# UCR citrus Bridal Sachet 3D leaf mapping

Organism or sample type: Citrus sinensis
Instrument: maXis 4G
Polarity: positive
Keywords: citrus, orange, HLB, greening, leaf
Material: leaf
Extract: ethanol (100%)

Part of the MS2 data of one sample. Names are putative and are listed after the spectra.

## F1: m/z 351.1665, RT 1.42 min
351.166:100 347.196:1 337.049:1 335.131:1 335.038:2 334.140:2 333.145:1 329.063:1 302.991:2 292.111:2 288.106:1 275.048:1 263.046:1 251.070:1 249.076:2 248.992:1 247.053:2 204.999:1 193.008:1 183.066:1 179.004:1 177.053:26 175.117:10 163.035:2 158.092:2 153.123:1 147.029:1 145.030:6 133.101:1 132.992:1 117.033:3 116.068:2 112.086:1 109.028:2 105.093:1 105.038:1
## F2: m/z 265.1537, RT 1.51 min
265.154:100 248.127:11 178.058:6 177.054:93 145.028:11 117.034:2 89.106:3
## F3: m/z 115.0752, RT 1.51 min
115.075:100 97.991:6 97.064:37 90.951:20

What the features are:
F1 (351.1665): Likely formula C16H22N4O5 ([M+H]+, ion C16H23N4O5+). Confidence 0.93.
Chance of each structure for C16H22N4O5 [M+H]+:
COc1cc(C=CC(=O)NC(CCCNC(=N)N)C(=O)O)ccc1O (in silico), p=0.18
COc1cc(C=CC(=O)O)ccc1OC(=O)C(N)CCCN=C(N)N, p=0.05
COC(=Cc1ccc(O)cc1)C(=O)NC(=N)NCCCC(N)C(=O)O, p=0.04
COc1cc(C=CC(=O)OC(=O)C(N)CCCN=C(N)N)ccc1O, p=0.03
not listed, p=0.70
Peaks:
351.166: C16H23N4O5+ precursor
335.131: C15H19N4O5+
334.140: C16H20N3O5+
177.053: C10H9O3+
175.117: C6H15N4O2+
163.035: C4H7N2O5+
158.092: C6H12N3O2+
133.101: C10H13+
117.033: C8H5O+
112.086: C5H10N3+
109.028: C6H5O2+
F2 (265.1537): C14H20N2O3, seen as [M+H]+; assigned to Feruloylputrescine, COc1cc(C=CC(=O)NCCCCN)ccc1O. Likely class: Cinnamic acids and derivatives.
Chance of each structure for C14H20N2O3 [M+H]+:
Feruloylputrescine, COc1cc(C=CC(=O)NCCCCN)ccc1O, p=0.99
not listed, p=0.01
Peaks:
265.154: C14H21N2O3+ precursor
248.127: C14H18NO3+
177.054: C10H9O3+ feruloyl acylium
145.028: C9H5O2+
F3 (115.0752): Likely formula C6H10O2 ([M+H]+, ion C6H11O2+). Confidence 0.96.
Chance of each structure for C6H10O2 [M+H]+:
3-hexenoic acid, CCC=CCC(=O)O, p=0.06
Hexane-2,5-dione, CC(=O)CCC(C)=O, p=0.04
4-Methyl-2-pentenoic acid, CC(C)C=CC(=O)O, p=0.04
Cyclopentanecarboxylic acid, O=C(O)C1CCCC1, p=0.03
Gamma-Caprolactone, CCC1CCC(=O)O1, p=0.03
not listed, p=0.80
Peaks:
115.075: C6H11O2+ precursor
97.064: C6H9O+
